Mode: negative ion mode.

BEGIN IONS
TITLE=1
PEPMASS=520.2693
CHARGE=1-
78.958 7 O3P-
152.995 100 C3H6O5P-
171.006 6
433.236 4
END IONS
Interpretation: C24H44NO9P, seen as [M-H]-: LPS 18:2. RT = 12.8 min CE 30.

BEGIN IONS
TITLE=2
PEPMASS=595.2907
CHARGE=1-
78.958 8 O3P-
152.995 100 C3H6O5P-
171.006 4
223.001 13
241.012 30
279.234 77
280.237 6
315.050 26 C16H11O7-
595.291 13
END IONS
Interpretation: C27H49O12P, seen as [M-H]-: LPI 18:2. RT = 12.8 min CE 30.

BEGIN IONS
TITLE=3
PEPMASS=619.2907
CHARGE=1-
78.957 10 O3P-
152.995 100 C3H6O5P-
171.006 5
223.001 13
241.012 35
259.244 8
303.234 83
304.237 7
315.050 27 C16H11O7-
619.291 8
END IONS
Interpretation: The ion is C29H48O12P-. Likely class: Glycerophospholipids. Estimated probability 1.00. RT = 12.8 min CE 30.

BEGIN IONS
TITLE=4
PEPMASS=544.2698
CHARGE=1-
78.958 6 O3P-
152.995 100 C3H6O5P-
171.006 6
END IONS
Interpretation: Lipid LPS 20:4 (C26H44NO9P, [M-H]-); chains and positions are not fixed. Estimated probability 0.95. RT = 12.8 min CE 30.

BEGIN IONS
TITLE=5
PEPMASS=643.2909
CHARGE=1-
78.958 12 O3P-
152.995 100 C3H6O5P-
171.006 4
223.001 12
241.012 34
283.244 22
315.050 22 C16H11O7-
327.234 27
643.292 5
END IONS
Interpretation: Lipid LPI 22:6 (C31H49O12P, [M-H]-), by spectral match. RT = 12.8 min CE 30.

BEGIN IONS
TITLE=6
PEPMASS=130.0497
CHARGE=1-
57.033 9 C3H5O- loss of C2H3NO2
58.028 8 C2H4NO- loss of C3H4O2
59.012 12 C2H3O2- loss of C3H5NO
61.987 11
71.012 13 C3H3O2- loss of C2H5NO
73.028 33 C3H5O2- loss of C2H3NO
75.007 9 C2H3O3- loss of C3H5N
85.028 43 C4H5O2- loss of CH3NO
85.064 11
86.060 23 C4H8NO- loss of CO2
87.044 16 C4H7O2- loss of HNCO
88.039 100 C3H6NO2- loss of C2H2O
101.023 27 C4H5O3- loss of CH3N
113.023 10 C5H5O3- loss of NH3
113.925 13
115.919 8
130.050 39 C5H8NO3- (precursor)
END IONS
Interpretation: The ion is C5H8NO3-. Estimated probability 0.91. RT = 12.8 min CE 30.

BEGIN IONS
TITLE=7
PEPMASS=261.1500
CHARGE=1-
56.952 10
79.997 9
95.012 11 C5H3O2- loss of C11H18O
96.020 11
97.028 50 C5H5O2- loss of C11H16O
108.021 57
109.028 48 C6H5O2- loss of C10H16O
134.036 64
134.045 12
135.044 16 C8H7O2- loss of C8H14O
152.047 77
187.112 75 C13H15O- loss of C3H6O2
205.124 95 C13H17O2- loss of C3H4O
217.122 100 C14H17O2- loss of C2H4O
243.140 45
254.859 11
261.151 17
END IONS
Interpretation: Best ion formula, uncertain: C16H21O3-. Estimated probability 0.52. RT = 12.9 min CE 30.

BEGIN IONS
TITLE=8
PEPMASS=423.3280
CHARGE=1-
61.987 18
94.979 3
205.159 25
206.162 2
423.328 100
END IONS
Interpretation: No annotation. RT = 12.9 min CE 30.

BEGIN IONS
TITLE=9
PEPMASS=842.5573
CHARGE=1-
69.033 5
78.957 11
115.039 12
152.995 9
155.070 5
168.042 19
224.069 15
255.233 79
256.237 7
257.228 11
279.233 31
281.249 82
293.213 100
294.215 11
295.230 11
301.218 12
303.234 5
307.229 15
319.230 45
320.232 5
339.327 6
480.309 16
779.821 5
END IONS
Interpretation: Not annotated. RT = 13.0 min CE 30.

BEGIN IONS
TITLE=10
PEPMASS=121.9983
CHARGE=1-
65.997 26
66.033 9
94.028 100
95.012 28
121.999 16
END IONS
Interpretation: Unknown. RT = 13.0 min CE 30.

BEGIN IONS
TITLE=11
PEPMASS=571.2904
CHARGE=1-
78.957 9 O3P-
152.995 100 C3H6O5P-
171.006 5
223.001 8
241.012 22
255.233 48
315.050 21
571.291 15
END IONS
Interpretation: The ion is C25H48O12P-. Estimated probability 1.00. RT = 13.0 min CE 30.

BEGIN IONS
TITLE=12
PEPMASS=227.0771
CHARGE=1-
59.012 5 C2H3O2- loss of C5H12O6
100.079 4
165.127 7
181.071 100 C6H13O6- loss of CH2O2
183.113 5
183.138 28
209.119 6
END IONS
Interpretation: The ion is C7H15O8-. Likely class: Organooxygen compounds. Estimated probability 0.98. RT = 13.0 min CE 30.

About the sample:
Species: Mus musculus
MS platform: Thermo Q Exactive Orbitrap
Study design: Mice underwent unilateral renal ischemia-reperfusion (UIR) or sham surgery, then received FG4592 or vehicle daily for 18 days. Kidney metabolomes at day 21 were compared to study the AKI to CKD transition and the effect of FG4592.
Sample: time: day 21 after surgery; method: negative mode; strain: C57BL/6; material: kidney; treatment: sham surgery
Study: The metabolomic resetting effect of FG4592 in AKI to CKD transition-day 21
